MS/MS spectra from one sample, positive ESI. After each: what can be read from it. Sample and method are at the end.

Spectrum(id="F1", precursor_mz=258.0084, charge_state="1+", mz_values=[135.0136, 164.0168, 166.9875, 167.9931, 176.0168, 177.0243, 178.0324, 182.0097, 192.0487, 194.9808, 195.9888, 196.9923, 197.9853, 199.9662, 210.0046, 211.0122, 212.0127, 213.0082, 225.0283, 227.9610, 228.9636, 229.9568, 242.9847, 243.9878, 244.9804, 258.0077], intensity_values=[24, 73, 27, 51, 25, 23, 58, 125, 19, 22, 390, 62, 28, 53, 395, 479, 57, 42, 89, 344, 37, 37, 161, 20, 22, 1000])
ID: Ion C10H12NOS3+, likely [M+H]+ of C10H11NOS3; structure open. Confidence 0.97. RT = 7.0 min.
Peak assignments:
258.0077 C10H12NOS3+ (precursor)
242.9847 C9H9NOS3+•
227.9610 C8H6NOS3+ (C2H6 lost)
225.0283 C10H11NOS2+•
211.0122 C9H9NOS2+•
210.0046 C9H8NOS2+ (CH4S lost)
199.9662 C7H6NS3+ (C3H6O lost)
195.9888 C8H6NOS2+ (C2H6S lost)
182.0097 C8H8NS2+ (C2H4OS lost)
178.0324 C9H8NOS+ (CH4S2 lost)
176.0168 C9H6NOS+ (CH6S2 lost)
167.9931 C7H6NS2+ (C3H6OS lost)
164.0168 C8H6NOS+ (C2H6S2 lost)

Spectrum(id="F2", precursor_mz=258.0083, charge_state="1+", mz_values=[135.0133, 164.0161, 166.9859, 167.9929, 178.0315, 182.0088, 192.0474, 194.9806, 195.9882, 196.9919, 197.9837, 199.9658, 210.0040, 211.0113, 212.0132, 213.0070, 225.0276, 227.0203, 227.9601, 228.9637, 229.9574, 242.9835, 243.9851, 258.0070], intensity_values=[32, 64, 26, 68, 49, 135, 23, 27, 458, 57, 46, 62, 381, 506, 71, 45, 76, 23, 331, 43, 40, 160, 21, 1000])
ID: Ion C10H12NOS3+, likely [M+H]+ of C10H11NOS3; structure open. Confidence 0.98. RT = 7.2 min.
Peak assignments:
258.0070 C10H12NOS3+ (precursor)
242.9835 C9H9NOS3+•
227.9601 C8H6NOS3+ (C2H6 lost)
225.0276 C10H11NOS2+•
211.0113 C9H9NOS2+•
210.0040 C9H8NOS2+ (CH4S lost)
199.9658 C7H6NS3+ (C3H6O lost)
195.9882 C8H6NOS2+ (C2H6S lost)
192.0474 C10H10NOS+ (H2S2 lost)
182.0088 C8H8NS2+ (C2H4OS lost)
178.0315 C9H8NOS+ (CH4S2 lost)
167.9929 C7H6NS2+ (C3H6OS lost)
164.0161 C8H6NOS+ (C2H6S2 lost)

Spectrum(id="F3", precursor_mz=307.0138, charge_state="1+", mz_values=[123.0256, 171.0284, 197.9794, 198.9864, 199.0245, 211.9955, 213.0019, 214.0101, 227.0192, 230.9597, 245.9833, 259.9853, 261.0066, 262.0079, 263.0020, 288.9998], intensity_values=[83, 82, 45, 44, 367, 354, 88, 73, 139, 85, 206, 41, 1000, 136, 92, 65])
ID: Level 2: C11H14O4S3 | [M+H]+ | CSc1c(O)c(SC)c(SC)c(O)c1CC(=O)O. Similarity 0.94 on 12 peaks. RT = 7.1 min.
Peak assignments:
261.0066 C10H13O2S3+ (CH2O2 lost)
245.9833 C9H10O2S3+•
230.9597 C8H7O2S3+ (C3H8O2 lost)
227.0192 C10H11O2S2+ (CH4O2S lost)
211.9955 C9H8O2S2+•
199.0245 C9H11OS2+ (C2H4O3S lost)

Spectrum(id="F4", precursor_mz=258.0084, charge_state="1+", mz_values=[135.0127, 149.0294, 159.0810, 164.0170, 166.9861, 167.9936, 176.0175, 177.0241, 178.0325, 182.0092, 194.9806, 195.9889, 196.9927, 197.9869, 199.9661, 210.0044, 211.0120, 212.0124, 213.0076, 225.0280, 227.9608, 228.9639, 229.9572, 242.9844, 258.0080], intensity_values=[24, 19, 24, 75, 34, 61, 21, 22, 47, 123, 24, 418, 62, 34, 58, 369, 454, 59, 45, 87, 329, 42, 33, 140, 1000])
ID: Ion C10H12NOS3+, likely [M+H]+ of C10H11NOS3; structure open. Confidence 0.97. RT = 6.9 min.
Peak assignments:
258.0080 C10H12NOS3+ (precursor)
242.9844 C9H9NOS3+•
227.9608 C8H6NOS3+ (C2H6 lost)
225.0280 C10H11NOS2+•
211.0120 C9H9NOS2+•
210.0044 C9H8NOS2+ (CH4S lost)
199.9661 C7H6NS3+ (C3H6O lost)
195.9889 C8H6NOS2+ (C2H6S lost)
182.0092 C8H8NS2+ (C2H4OS lost)
178.0325 C9H8NOS+ (CH4S2 lost)
167.9936 C7H6NS2+ (C3H6OS lost)
164.0170 C8H6NOS+ (C2H6S2 lost)

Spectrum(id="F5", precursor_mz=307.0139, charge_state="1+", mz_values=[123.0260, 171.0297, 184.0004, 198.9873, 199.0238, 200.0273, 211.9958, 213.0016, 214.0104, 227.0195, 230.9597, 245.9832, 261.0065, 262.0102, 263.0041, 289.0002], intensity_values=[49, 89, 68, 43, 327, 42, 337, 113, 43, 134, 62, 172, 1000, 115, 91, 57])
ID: C11H14O4S3, [M+H]+, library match (level 2). SMILES CSc1c(O)c(SC)c(SC)c(O)c1CC(=O)O A positional isomer or stereoisomer could give the same spectrum. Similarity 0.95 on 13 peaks. RT = 7.1 min.
Peak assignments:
261.0065 C10H13O2S3+ (CH2O2 lost)
245.9832 C9H10O2S3+•
230.9597 C8H7O2S3+ (C3H8O2 lost)
227.0195 C10H11O2S2+ (CH4O2S lost)
211.9958 C9H8O2S2+•
199.0238 C9H11OS2+ (C2H4O3S lost)
171.0297 C8H11S2+ (C3H4O4S lost)

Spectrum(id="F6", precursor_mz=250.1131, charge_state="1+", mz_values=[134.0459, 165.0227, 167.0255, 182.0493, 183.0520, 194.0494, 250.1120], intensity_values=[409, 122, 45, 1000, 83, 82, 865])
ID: Ion C11H16N5S+, likely [M+H]+ of C11H15N5S; structure open. Class: Imidazopyrimidines. Confidence 0.98. RT = 7.1 min.
Chance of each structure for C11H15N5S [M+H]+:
N-(3-methylbut-2-enyl)-2-methylsulfanyl-7H-purin-6-amine, CSc1nc(NCC=C(C)C)c2[nH]cnc2n1, p=34%
none of these, p=66%
Peak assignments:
250.1120 C11H16N5S+ (precursor)
194.0494 C7H8N5S+ (C4H8 lost)
182.0493 C6H8N5S+ (C5H8 lost)
165.0227 C6H5N4S+ (C5H11N lost)
134.0459 C5H4N5+ (C6H12S lost)

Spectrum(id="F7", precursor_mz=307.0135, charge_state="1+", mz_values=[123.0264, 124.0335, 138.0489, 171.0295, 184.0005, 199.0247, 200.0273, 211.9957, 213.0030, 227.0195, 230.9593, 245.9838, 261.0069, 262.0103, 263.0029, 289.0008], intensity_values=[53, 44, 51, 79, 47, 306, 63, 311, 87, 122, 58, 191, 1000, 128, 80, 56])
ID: Level 2: C11H14O4S3 | [M+H]+ | Oc1c(SC)c(CC(=O)O)c(O)c(SC)c1SC A positional isomer or stereoisomer could give the same spectrum. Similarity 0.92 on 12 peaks. RT = 7.2 min.
Peak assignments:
289.0008 C11H13O3S3+ (H2O lost)
261.0069 C10H13O2S3+ (CH2O2 lost)
245.9838 C9H10O2S3+•
230.9593 C8H7O2S3+ (C3H8O2 lost)
227.0195 C10H11O2S2+ (CH4O2S lost)
213.0030 C9H9O2S2+ (C2H6O2S lost)
211.9957 C9H8O2S2+•
199.0247 C9H11OS2+ (C2H4O3S lost)
171.0295 C8H11S2+ (C3H4O4S lost)

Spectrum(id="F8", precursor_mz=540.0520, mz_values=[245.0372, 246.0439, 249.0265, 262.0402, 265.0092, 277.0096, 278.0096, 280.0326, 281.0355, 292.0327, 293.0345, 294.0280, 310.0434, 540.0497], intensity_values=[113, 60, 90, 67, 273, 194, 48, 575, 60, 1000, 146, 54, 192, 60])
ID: Not annotated. RT = 7.0 min

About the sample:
Organism: Burkholderia
Acquired on: impact
Medium: LB
Strain: Burkholderia cenocepacia J2315
Genotype: wild type
Extract: ethyl acetate
Dataset: Burkholderia trimethoprim LB
Repository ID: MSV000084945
